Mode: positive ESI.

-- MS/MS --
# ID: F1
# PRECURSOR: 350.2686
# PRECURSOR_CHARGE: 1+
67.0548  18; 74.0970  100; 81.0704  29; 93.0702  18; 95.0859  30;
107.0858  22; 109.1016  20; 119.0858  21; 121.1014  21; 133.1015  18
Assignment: The ion is C21H36NO3+. Retention time: 528 s.
Assigned peaks: 67.0548 C5H7+; 81.0704 C6H9+; 93.0702 C7H9+; 95.0859 C7H11+; 107.0858 C8H11+; 109.1016 C8H13+; 119.0858 C9H11+

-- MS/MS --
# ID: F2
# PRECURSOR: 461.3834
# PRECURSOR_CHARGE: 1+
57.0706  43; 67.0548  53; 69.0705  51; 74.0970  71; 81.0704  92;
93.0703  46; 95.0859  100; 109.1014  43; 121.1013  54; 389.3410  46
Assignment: Likely formula C26H52O6 ([M+H]+, ion C26H53O6+). Retention time: 525 s.
Assigned peaks: 57.0706 C4H9+; 67.0548 C5H7+; 69.0705 C5H9+; 81.0704 C6H9+; 93.0703 C7H9+; 95.0859 C7H11+; 109.1014 C8H13+; 389.3410 C26H45O2+ (H8O4 lost)
Ranked candidates for C26H52O6 [M+H]+: CCCCCCCCCC(O)C(O)CCC(O)C(O)CCCCCCCCCCC(=O)O (in silico), p=0.09; 2,16,17,21-tetrahydroxyhexacosanoic acid, CCCCCC(O)CCCC(O)C(O)CCCCCCCCCCCCCC(O)C(=O)O, p=0.05; not listed, p=0.86

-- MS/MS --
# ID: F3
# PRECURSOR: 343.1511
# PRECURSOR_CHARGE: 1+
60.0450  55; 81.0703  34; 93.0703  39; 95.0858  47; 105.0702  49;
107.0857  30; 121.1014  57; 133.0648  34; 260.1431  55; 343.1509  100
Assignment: The ion is C18H24NaO5+. Another ion of the same compound would help confirm this. Retention time: 517 s.
Assigned peaks: 81.0703 C6H9+; 93.0703 C7H9+; 95.0858 C7H11+; 105.0702 C8H9+; 107.0857 C8H11+; 133.0648 C9H9O+; 343.1509 C18H24NaO5+ (precursor)

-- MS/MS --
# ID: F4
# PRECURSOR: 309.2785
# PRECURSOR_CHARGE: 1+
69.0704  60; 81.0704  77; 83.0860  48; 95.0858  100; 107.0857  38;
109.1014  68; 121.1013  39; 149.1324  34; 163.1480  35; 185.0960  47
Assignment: The ion is C20H37O2+. Likely class: Fatty Acyls. Retention time: 519 s.
Assigned peaks: 69.0704 C5H9+; 81.0704 C6H9+; 83.0860 C6H11+; 95.0858 C7H11+; 107.0857 C8H11+; 109.1014 C8H13+; 149.1324 C11H17+; 163.1480 C12H19+

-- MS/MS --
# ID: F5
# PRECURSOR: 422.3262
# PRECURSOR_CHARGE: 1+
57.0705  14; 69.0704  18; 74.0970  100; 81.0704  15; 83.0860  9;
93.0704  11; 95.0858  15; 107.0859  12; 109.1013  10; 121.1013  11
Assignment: The ion is C25H44NO4+. Retention time: 527 s.
Assigned peaks: 57.0705 C4H9+; 69.0704 C5H9+; 81.0704 C6H9+; 83.0860 C6H11+; 93.0704 C7H9+; 95.0858 C7H11+; 107.0859 C8H11+; 109.1013 C8H13+

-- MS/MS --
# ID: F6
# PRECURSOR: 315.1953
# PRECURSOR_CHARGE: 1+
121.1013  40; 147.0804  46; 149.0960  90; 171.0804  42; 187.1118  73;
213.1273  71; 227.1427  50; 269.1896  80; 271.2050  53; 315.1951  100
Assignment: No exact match. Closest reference: 9-hydroxy-1,4a-dimethyl-7-propan-2-yl-2,3,4,9,10,10a-hexahydrophenanthrene-1-carboxylic acid, CC(C)c1ccc2c(c1)C(O)CC1C(C)(C(=O)O)CCCC21C ([M+H]+ 317.2111), shifted by -2.0157 (-H2). (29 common, 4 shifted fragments) That gives C20H26O3 ([M+H]+). The link is tentative. Retention time: 519 s.
Assigned peaks: 149.0960 C10H13O+; 171.0804 C12H11O+; 187.1118 C13H15O+; 213.1273 C15H17O+; 269.1896 C19H25O+ (CH2O2 lost); 315.1951 C20H27O3+ (precursor)

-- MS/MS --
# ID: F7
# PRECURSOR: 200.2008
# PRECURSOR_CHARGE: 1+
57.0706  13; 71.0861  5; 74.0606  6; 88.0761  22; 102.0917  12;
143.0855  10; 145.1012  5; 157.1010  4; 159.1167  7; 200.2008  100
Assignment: Likely formula C12H25NO ([M+H]+, ion C12H26NO+). Likely class: Fatty Acyls. Retention time: 520 s.
Assigned peaks: 57.0706 C4H9+; 71.0861 C5H11+; 74.0606 C3H8NO+; 88.0761 C4H10NO+; 102.0917 C5H12NO+ (C7H14 lost); 200.2008 C12H26NO+ (precursor)
Ranked candidates for C12H25NO [M+H]+: Dodecanamide, CCCCCCCCCCCC(N)=O, p=0.38; N,N-Dimethyldecanamide, CCCCCCCCCC(=O)N(C)C, p=0.06; not listed, p=0.56

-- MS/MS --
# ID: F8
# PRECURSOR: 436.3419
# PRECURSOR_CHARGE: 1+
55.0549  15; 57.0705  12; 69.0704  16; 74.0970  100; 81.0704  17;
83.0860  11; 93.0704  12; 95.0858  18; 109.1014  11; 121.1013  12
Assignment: The ion is C26H46NO4+. Retention time: 527 s.
Assigned peaks: 55.0549 C4H7+; 57.0705 C4H9+; 69.0704 C5H9+; 81.0704 C6H9+; 83.0860 C6H11+; 93.0704 C7H9+; 95.0858 C7H11+; 109.1014 C8H13+

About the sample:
Source given for the study: environmental samples
Instrument: Q Exactive HF
Preparation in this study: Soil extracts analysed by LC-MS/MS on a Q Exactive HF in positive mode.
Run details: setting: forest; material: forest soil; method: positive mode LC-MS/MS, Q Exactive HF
Study: Tuebingen Forest Soil Meta-Metabolome
